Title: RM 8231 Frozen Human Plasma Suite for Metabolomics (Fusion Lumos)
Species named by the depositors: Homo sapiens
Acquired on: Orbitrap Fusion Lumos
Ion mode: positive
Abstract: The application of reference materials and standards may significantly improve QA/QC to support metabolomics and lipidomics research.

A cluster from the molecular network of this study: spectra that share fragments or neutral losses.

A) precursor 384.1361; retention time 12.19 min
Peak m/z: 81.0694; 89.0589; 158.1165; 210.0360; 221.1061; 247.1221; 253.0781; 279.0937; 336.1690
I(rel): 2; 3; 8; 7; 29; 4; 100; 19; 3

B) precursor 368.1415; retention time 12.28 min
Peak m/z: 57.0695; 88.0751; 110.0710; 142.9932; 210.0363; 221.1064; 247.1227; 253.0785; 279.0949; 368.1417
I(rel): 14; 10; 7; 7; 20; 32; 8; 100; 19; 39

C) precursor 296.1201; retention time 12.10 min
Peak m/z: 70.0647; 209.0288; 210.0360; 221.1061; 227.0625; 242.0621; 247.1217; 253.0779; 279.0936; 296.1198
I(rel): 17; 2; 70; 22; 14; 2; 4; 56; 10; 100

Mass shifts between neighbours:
A - C: 88.0160 (+C3H4O3)
A - B: 15.9946 (+O)

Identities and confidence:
C: Fragments: 253.0779 C15H13N2S+, 210.0360 C13H8NS+. [M+H]+ of C17H17N3S; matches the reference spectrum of c1ccc2c(c1)N=C(N1CCNCC1)c1ccccc1S2. (Benzothiazepines)
A: Best formula C20H21N3O3S as [M+H]+; not identified further.
B: Likely formula C20H21N3O2S ([M+H]+, ion C20H22N3O2S+). Class: Benzothiazepines.
